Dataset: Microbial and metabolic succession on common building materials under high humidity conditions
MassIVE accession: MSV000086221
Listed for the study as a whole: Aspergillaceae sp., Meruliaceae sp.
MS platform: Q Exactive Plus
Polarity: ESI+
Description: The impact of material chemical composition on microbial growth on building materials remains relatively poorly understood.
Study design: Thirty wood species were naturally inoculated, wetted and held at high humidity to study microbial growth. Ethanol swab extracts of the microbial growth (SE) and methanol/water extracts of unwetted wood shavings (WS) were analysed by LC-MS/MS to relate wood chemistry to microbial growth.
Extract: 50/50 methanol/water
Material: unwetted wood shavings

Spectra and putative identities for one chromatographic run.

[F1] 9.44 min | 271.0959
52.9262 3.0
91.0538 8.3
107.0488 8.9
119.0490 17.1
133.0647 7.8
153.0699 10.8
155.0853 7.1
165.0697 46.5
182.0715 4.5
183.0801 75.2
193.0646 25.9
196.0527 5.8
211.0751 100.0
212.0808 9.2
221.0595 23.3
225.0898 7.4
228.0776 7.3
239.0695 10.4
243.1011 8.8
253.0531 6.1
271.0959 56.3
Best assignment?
Likely formula C16H14O4 ([M+H]+, ion C16H15O4+).
Fragment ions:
- 91.0538 = C7H7+
- 107.0488 = C7H7O+
- 119.0490 = C8H7O+
- 133.0647 = C9H9O+
- 153.0699 = C12H9+
- 155.0853 = C12H11+
- 165.0697 = C13H9+
- 183.0801 = C13H11O+ (C3H4O3 lost)
- 193.0646 = C14H9O+ (C2H6O3 lost)
- 211.0751 = C14H11O2+ (C2H4O2 lost)
- 221.0595 = C15H9O2+ (CH6O2 lost)
- 225.0898 = C15H13O2+ (CH2O2 lost)
- 239.0695 = C15H11O3+ (CH4O lost)
- 243.1011 = C15H15O3+ (CO lost)
- 271.0959 = precursor
Possible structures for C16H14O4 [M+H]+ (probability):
- COc1cc(C=Cc2ccc(O)c(C=O)c2)ccc1O 0.12
- COc1cc(C=Cc2ccc(O)cc2)cc(C=O)c1O (in silico) 0.05
- not listed 0.83

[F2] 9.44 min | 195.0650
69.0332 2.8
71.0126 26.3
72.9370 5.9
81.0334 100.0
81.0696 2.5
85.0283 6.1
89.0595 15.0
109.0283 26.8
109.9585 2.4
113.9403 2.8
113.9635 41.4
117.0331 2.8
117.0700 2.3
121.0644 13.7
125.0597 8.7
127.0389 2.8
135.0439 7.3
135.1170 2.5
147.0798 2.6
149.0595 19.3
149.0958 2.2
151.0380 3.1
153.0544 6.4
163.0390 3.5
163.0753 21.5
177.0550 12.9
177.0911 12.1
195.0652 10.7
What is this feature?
Likely formula C10H10O4 ([M+H]+, ion C10H11O4+).
Fragment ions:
- 71.0126 = C3H3O2+
- 81.0334 = C5H5O+
- 85.0283 = C4H5O2+
- 109.0283 = C6H5O2+ (C4H6O2 lost)
- 121.0644 = C8H9O+ (C2H2O3 lost)
- 125.0597 = C7H9O2+ (C3H2O2 lost)
- 135.0439 = C8H7O2+ (C2H4O2 lost)
- 149.0595 = C9H9O2+ (CH2O2 lost)
- 153.0544 = C8H9O3+ (C2H2O lost)
- 177.0550 = C10H9O3+ (H2O lost)
- 195.0652 = precursor

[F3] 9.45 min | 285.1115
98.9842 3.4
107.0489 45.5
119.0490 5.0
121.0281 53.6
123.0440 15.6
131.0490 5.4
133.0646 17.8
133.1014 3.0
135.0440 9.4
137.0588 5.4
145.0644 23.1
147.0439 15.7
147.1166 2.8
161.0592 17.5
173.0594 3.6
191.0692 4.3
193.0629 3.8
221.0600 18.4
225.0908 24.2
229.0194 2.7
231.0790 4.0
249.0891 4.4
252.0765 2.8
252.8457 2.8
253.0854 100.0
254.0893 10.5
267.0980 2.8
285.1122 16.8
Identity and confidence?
Composition C17H17O4+; not identified further. May be an in-source fragment.
Fragment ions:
- 107.0489 = C7H7O+
- 119.0490 = C8H7O+
- 121.0281 = C7H5O2+
- 123.0440 = C7H7O2+
- 131.0490 = C9H7O+
- 133.0646 = C9H9O+
- 135.0440 = C8H7O2+
- 137.0588 = C8H9O2+
- 145.0644 = C10H9O+
- 147.0439 = C9H7O2+
- 161.0592 = C10H9O2+
- 191.0692 = C11H11O3+ (C6H6O lost)
- 221.0600 = C15H9O2+ (C2H8O2 lost)
- 225.0908 = C15H13O2+ (C2H4O2 lost)
- 253.0854 = C16H13O3+ (CH4O lost)
- 285.1122 = precursor

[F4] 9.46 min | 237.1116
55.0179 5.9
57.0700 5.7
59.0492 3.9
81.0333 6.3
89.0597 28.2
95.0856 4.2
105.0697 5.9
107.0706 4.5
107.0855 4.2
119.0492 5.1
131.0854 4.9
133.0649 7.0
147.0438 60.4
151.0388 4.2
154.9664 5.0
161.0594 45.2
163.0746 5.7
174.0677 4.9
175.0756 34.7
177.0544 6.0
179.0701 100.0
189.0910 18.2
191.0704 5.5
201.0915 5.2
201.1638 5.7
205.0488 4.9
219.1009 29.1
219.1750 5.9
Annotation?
Likely formula C13H16O4 ([M+H]+, ion C13H17O4+).
Fragment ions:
- 55.0179 = C3H3O+
- 57.0700 = C4H9+
- 81.0333 = C5H5O+
- 89.0597 = C4H9O2+
- 95.0856 = C7H11+
- 105.0697 = C8H9+
- 107.0706 = C4H11O3+
- 107.0855 = C8H11+
- 119.0492 = C8H7O+
- 131.0854 = C10H11+
- 133.0649 = C9H9O+
- 147.0438 = C9H7O2+ (C4H10O2 lost)
- 151.0388 = C8H7O3+ (C5H10O lost)
- 161.0594 = C10H9O2+ (C3H8O2 lost)
- 163.0746 = C10H11O2+ (C3H6O2 lost)
- 175.0756 = C11H11O2+ (C2H6O2 lost)
- 177.0544 = C10H9O3+ (C3H8O lost)
- 179.0701 = C10H11O3+ (C3H6O lost)
- 189.0910 = C12H13O2+ (CH4O2 lost)
- 191.0704 = C11H11O3+ (C2H6O lost)
- 201.0915 = C13H13O2+ (2 H2O lost)
- 219.1009 = C13H15O3+ (H2O lost)

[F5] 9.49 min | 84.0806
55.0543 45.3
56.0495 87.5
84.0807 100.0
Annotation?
Composition C5H10N+; not identified further.
Fragment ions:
- 55.0543 = C4H7+ (CH3N lost)
- 56.0495 = C3H6N+ (C2H4 lost)
- 84.0807 = precursor

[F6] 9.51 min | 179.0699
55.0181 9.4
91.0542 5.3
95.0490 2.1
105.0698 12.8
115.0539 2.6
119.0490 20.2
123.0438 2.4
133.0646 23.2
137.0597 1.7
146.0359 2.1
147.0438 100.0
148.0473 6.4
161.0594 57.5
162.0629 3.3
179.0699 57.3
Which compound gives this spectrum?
Putatively Coniferyl aldehyde (C10H10O3, [M+H]+): COc1cc(C=CC=O)ccc1O Co-elutes with F4, which gives this ion as a fragment: possibly formed in the source.
Fragment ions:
- 55.0181 = C3H3O+
- 91.0542 = C7H7+ benzyl/tropylium
- 95.0490 = C6H7O+ (C4H4O2 lost)
- 105.0698 = C8H9+ (C2H2O3 lost)
- 119.0490 = C8H7O+ (C2H4O2 lost)
- 123.0438 = C7H7O2+ from *c1ccc(O)c(OC)c1
- 133.0646 = C9H9O+ (CH2O2 lost)
- 147.0438 = C9H7O2+ coumaroyl acylium
- 161.0594 = C10H9O2+ (H2O lost)
- 179.0699 = precursor

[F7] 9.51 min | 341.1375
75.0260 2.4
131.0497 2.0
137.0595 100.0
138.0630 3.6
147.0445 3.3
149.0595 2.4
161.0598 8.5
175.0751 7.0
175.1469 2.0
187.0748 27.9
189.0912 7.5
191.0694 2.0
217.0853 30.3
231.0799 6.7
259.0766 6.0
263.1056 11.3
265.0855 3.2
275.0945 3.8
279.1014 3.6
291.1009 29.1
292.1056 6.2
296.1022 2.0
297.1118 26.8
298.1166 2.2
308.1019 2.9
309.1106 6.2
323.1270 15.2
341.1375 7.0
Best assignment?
Composition C20H21O5+; not identified further.
Fragment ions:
- 137.0595 = C8H9O2+
- 161.0598 = C10H9O2+
- 175.0751 = C11H11O2+
- 187.0748 = C12H11O2+
- 189.0912 = C12H13O2+
- 217.0853 = C13H13O3+
- 231.0799 = C17H11O+
- 263.1056 = C18H15O2+ (C2H6O3 lost)
- 291.1009 = C19H15O3+ (CH6O2 lost)
- 297.1118 = C18H17O4+ (C2H4O lost)
- 309.1106 = C19H17O4+ (CH4O lost)
- 323.1270 = C20H19O4+ (H2O lost)
- 341.1375 = precursor

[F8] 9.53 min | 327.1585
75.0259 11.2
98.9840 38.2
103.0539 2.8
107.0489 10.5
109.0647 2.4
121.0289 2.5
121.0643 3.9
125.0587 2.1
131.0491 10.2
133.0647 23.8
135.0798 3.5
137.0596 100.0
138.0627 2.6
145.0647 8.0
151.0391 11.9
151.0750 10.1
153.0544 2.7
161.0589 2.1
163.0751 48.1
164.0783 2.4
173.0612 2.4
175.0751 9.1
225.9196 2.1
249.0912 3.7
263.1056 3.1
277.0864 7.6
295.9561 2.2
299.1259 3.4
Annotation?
Composition C20H23O4+; not identified further.
Fragment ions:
- 107.0489 = C7H7O+
- 131.0491 = C9H7O+
- 133.0647 = C9H9O+
- 137.0596 = C8H9O2+
- 145.0647 = C10H9O+
- 151.0391 = C8H7O3+
- 151.0750 = C9H11O2+
- 163.0751 = C10H11O2+
- 175.0751 = C11H11O2+
Possible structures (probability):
- Secoisolariciresinol, COc1cc(CC(CO)C(CO)Cc2ccc(O)c(OC)c2)ccc1O as [M+H-2H2O]+ 0.30
- CC=Cc1cc(OC)c2c(c1)C(C)C(c1ccc(O)c(OC)c1)O2 as [M+H]+ 0.05
- not listed 0.65

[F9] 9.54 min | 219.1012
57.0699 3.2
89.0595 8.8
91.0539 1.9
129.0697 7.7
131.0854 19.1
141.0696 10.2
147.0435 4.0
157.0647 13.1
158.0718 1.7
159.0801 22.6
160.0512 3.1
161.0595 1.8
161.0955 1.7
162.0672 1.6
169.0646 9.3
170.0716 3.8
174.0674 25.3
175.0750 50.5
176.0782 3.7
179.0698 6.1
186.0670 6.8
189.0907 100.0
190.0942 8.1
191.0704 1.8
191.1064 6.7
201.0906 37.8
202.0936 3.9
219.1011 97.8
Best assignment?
Composition C13H15O3+; not identified further. May be an in-source fragment.
Fragment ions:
- 129.0697 = C10H9+ (C3H6O3 lost)
- 131.0854 = C10H11+ (C3H4O3 lost)
- 141.0696 = C11H9+ (C2H6O3 lost)
- 157.0647 = C11H9O+ (C2H6O2 lost)
- 159.0801 = C11H11O+ (C2H4O2 lost)
- 169.0646 = C12H9O+ (CH6O2 lost)
- 174.0674 = C11H10O2+•
- 175.0750 = C11H11O2+ (C2H4O lost)
- 179.0698 = C10H11O3+ (C3H4 lost)
- 189.0907 = C12H13O2+ (CH2O lost)
- 191.1064 = C12H15O2+ (CO lost)
- 201.0906 = C13H13O2+ (H2O lost)
- 219.1011 = precursor

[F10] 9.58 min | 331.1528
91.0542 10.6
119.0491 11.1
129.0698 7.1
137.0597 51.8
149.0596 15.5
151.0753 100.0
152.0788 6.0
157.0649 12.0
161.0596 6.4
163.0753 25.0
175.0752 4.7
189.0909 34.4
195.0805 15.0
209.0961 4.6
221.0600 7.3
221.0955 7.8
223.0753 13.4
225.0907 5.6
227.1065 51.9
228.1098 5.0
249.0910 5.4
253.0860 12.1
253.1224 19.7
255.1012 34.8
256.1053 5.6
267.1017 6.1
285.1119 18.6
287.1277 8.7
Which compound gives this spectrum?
Likely formula C19H22O5 ([M+H]+, ion C19H23O5+).
Fragment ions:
- 91.0542 = C7H7+
- 119.0491 = C8H7O+
- 129.0698 = C10H9+
- 137.0597 = C8H9O2+
- 149.0596 = C9H9O2+
- 151.0753 = C9H11O2+
- 157.0649 = C11H9O+
- 161.0596 = C10H9O2+
- 163.0753 = C10H11O2+
- 175.0752 = C11H11O2+
- 189.0909 = C12H13O2+
- 195.0805 = C14H11O+
- 209.0961 = C15H13O+
- 221.0955 = C16H13O+
- 225.0907 = C15H13O2+
- 227.1065 = C15H15O2+
- 249.0910 = C17H13O2+ (C2H10O3 lost)
- 253.0860 = C16H13O3+ (C3H10O2 lost)
- 253.1224 = C17H17O2+ (C2H6O3 lost)
- 255.1012 = C16H15O3+ (C3H8O2 lost)
- 267.1017 = C17H15O3+ (C2H8O2 lost)
- 285.1119 = C17H17O4+ (C2H6O lost)
- 287.1277 = C17H19O4+ (C2H4O lost)

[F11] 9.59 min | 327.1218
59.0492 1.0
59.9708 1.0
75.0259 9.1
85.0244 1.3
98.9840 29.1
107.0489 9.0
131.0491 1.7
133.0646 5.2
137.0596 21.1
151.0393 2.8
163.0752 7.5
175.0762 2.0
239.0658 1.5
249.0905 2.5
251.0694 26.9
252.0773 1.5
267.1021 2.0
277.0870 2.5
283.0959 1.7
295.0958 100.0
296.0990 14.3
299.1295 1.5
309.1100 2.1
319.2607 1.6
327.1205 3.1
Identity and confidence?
Composition C19H19O5+; not identified further.
Fragment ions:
- 107.0489 = C7H7O+
- 133.0646 = C9H9O+
- 137.0596 = C8H9O2+
- 163.0752 = C10H11O2+
- 251.0694 = C16H11O3+ (C3H8O2 lost)
- 295.0958 = C18H15O4+ (CH4O lost)
- 327.1205 = precursor

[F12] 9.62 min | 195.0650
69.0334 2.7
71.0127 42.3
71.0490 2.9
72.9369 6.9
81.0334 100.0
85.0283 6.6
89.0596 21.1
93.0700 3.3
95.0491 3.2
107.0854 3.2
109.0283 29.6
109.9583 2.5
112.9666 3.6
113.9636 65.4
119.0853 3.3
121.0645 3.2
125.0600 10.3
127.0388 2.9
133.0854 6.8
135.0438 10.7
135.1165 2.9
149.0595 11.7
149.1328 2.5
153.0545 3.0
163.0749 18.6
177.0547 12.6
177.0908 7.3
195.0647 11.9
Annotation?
Likely formula C10H10O4 ([M+H]+, ion C10H11O4+).
Fragment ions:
- 71.0127 = C3H3O2+
- 81.0334 = C5H5O+
- 85.0283 = C4H5O2+
- 109.0283 = C6H5O2+ (C4H6O2 lost)
- 125.0600 = C7H9O2+ (C3H2O2 lost)
- 135.0438 = C8H7O2+ (C2H4O2 lost)
- 149.0595 = C9H9O2+ (CH2O2 lost)
- 177.0547 = C10H9O3+ (H2O lost)
- 195.0647 = precursor

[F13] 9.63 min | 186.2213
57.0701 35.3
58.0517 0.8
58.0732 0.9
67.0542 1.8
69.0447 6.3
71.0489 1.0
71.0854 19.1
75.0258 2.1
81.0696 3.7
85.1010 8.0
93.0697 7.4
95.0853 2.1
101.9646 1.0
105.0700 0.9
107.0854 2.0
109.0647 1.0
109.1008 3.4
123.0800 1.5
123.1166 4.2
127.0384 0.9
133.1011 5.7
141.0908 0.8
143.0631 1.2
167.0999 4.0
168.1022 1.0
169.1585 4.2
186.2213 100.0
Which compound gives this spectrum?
Composition C12H28N+; not identified further. Likely class: Organonitrogen compounds.
Fragment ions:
- 57.0701 = C4H9+
- 71.0854 = C5H11+
- 85.1010 = C6H13+
- 186.2213 = precursor

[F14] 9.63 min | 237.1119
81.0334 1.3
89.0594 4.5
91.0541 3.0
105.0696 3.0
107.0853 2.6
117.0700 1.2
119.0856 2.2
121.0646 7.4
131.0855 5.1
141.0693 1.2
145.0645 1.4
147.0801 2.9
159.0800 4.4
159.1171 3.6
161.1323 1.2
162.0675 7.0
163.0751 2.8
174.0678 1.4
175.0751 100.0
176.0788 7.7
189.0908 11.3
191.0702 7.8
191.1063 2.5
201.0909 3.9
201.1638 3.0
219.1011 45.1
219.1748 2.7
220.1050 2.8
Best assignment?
Likely formula C13H16O4 ([M+H]+, ion C13H17O4+).
Fragment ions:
- 89.0594 = C4H9O2+
- 121.0646 = C8H9O+
- 131.0855 = C10H11+
- 159.0800 = C11H11O+ (C2H6O3 lost)
- 175.0751 = C11H11O2+ (C2H6O2 lost)
- 189.0908 = C12H13O2+ (CH4O2 lost)
- 191.0702 = C11H11O3+ (C2H6O lost)
- 219.1011 = C13H15O3+ (H2O lost)

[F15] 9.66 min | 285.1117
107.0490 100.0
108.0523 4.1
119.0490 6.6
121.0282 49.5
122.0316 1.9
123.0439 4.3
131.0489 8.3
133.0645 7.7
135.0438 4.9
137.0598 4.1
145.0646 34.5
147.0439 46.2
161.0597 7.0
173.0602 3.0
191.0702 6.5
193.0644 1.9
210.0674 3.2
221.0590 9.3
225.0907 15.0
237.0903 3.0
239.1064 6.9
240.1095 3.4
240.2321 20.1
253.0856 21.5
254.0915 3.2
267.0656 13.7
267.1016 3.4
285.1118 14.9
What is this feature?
Composition C17H17O4+; not identified further.
Fragment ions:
- 107.0490 = C7H7O+
- 119.0490 = C8H7O+
- 121.0282 = C7H5O2+
- 123.0439 = C7H7O2+
- 131.0489 = C9H7O+
- 133.0645 = C9H9O+
- 135.0438 = C8H7O2+
- 137.0598 = C8H9O2+
- 145.0646 = C10H9O+
- 147.0439 = C9H7O2+
- 161.0597 = C10H9O2+
- 191.0702 = C11H11O3+ (C6H6O lost)
- 221.0590 = C15H9O2+ (C2H8O2 lost)
- 225.0907 = C15H13O2+ (C2H4O2 lost)
- 239.1064 = C16H15O2+ (CH2O2 lost)
- 253.0856 = C16H13O3+ (CH4O lost)
- 285.1118 = precursor

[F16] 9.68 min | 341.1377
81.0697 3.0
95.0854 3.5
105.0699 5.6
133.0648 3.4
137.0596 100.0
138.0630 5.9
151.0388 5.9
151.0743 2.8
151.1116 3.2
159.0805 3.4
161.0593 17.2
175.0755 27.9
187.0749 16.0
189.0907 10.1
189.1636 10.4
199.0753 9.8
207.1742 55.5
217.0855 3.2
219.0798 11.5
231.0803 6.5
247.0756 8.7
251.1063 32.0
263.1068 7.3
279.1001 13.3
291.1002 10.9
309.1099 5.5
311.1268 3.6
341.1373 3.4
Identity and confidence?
Composition C20H21O5+; not identified further.
Fragment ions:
- 105.0699 = C8H9+
- 137.0596 = C8H9O2+
- 151.0388 = C8H7O3+
- 161.0593 = C10H9O2+
- 175.0755 = C11H11O2+
- 187.0749 = C12H11O2+
- 189.0907 = C12H13O2+
- 199.0753 = C13H11O2+
- 219.0798 = C16H11O+
- 231.0803 = C17H11O+
- 247.0756 = C17H11O2+ (C3H10O3 lost)
- 251.1063 = C17H15O2+ (C3H6O3 lost)
- 263.1068 = C18H15O2+ (C2H6O3 lost)
- 291.1002 = C19H15O3+ (CH6O2 lost)
- 341.1373 = precursor
Possible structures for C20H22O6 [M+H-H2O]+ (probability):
- Dehydrodiconiferyl alcohol, COc1cc(C2Oc3c(OC)cc(C=CCO)cc3C2CO)ccc1O 0.08
- COc1cc(C2Oc3cc(C=CCO)cc(OC)c3C2CO)ccc1O 0.04
- not listed 0.88

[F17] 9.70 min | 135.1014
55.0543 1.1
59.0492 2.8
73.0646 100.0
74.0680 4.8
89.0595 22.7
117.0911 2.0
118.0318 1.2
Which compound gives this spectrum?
Composition C6H15O3+; not identified further.
Fragment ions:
- 73.0646 = C4H9O+ (C2H6O2 lost)
- 89.0595 = C4H9O2+ (C2H6O lost)

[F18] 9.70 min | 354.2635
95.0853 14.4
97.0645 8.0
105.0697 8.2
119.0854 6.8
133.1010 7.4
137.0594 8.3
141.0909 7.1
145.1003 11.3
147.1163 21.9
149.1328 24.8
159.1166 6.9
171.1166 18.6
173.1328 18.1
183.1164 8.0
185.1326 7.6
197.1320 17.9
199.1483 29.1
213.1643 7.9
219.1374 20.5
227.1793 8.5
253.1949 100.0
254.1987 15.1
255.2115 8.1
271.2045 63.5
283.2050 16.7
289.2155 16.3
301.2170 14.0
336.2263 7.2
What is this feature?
Likely formula C20H32O4 ([M+NH4]+, ion C20H36NO4+).
Fragment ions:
- 95.0853 = C7H11+
- 97.0645 = C6H9O+
- 105.0697 = C8H9+
- 119.0854 = C9H11+
- 133.1010 = C10H13+
- 137.0594 = C8H9O2+
- 141.0909 = C8H13O2+
- 145.1003 = C11H13+
- 147.1163 = C11H15+
- 149.1328 = C11H17+
- 159.1166 = C12H15+
- 171.1166 = C13H15+
- 173.1328 = C13H17+
- 183.1164 = C14H15+
- 185.1326 = C14H17+
- 227.1793 = C17H23+
- 253.1949 = C19H25+
- 271.2045 = C19H27O+ (CH9NO3 lost)
- 283.2050 = C20H27O+ (H9NO3 lost)
- 289.2155 = C19H29O2+ (CH7NO2 lost)
- 301.2170 = C20H29O2+ (2 H2O + NH3 lost)

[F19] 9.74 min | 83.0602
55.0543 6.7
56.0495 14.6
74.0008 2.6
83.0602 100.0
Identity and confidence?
Likely formula C4H6N2 ([M+H]+, ion C4H7N2+).
Fragment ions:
- 56.0495 = C3H6N+ (HCN lost)
- 83.0602 = precursor
Possible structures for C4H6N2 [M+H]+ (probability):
- Fomepizole, Cc1cn[nH]c1 0.35
- 4-methylimidazole, Cc1cnc[nH]1 0.08
- 1-Methylimidazole, Cn1ccnc1 0.07
- not listed 0.50

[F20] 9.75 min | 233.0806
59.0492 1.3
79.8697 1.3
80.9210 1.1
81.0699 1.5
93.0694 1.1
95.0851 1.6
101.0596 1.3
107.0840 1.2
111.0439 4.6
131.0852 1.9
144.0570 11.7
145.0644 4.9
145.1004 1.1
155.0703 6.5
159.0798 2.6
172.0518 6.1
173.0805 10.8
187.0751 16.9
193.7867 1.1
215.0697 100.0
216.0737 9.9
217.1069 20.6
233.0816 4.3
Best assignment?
Composition C13H13O4+; not identified further.
Fragment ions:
- 111.0439 = C6H7O2+
- 144.0570 = C10H8O+•
- 145.0644 = C10H9O+ (C3H4O3 lost)
- 187.0751 = C12H11O2+ (CH2O2 lost)
- 215.0697 = C13H11O3+ (H2O lost)
- 233.0816 = precursor

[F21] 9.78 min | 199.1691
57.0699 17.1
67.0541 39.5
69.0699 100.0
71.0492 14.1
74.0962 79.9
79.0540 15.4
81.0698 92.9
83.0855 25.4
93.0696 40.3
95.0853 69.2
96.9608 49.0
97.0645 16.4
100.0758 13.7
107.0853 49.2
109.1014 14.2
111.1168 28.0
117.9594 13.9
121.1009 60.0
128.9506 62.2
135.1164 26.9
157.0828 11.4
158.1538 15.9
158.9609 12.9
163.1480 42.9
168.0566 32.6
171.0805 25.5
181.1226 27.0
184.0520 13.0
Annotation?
Likely formula C12H22O2 ([M+H]+, ion C12H23O2+).
Fragment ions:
- 57.0699 = C4H9+
- 67.0541 = C5H7+
- 69.0699 = C5H9+
- 71.0492 = C4H7O+
- 79.0540 = C6H7+
- 81.0698 = C6H9+
- 83.0855 = C6H11+
- 93.0696 = C7H9+
- 95.0853 = C7H11+
- 97.0645 = C6H9O+
- 107.0853 = C8H11+ (C4H12O2 lost)
- 109.1014 = C8H13+ (C4H10O2 lost)
- 111.1168 = C8H15+ (C4H8O2 lost)
- 121.1009 = C9H13+ (C3H10O2 lost)
- 135.1164 = C10H15+ (C2H8O2 lost)
- 163.1480 = C12H19+ (2 H2O lost)

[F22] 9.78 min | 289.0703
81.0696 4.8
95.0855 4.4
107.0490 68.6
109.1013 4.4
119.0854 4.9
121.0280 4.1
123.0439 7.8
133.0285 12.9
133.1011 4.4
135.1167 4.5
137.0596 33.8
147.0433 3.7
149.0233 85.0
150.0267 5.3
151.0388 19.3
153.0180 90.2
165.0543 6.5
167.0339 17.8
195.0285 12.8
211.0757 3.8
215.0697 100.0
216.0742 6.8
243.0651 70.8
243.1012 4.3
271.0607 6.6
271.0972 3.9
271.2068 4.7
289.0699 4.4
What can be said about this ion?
Formula C15H12O6, ion [M+H]+. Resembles Dihydrokaempferol (O=C1c2c(O)cc(O)cc2OC(c2ccc(O)cc2)C1O) but not peak for peak; possibly an isomer.
Fragment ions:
- 107.0490 = C7H7O+
- 121.0280 = C7H5O2+
- 123.0439 = C7H7O2+
- 149.0233 = C8H5O3+
- 153.0180 = C7H5O4+
- 167.0339 = C8H7O4+
- 195.0285 = C9H7O5+ (C6H6O lost)
- 215.0697 = C13H11O3+ (C2H2O3 lost)
- 243.0651 = C14H11O4+ (CH2O2 lost)
- 271.0607 = C15H11O5+ (H2O lost)
- 289.0699 = precursor
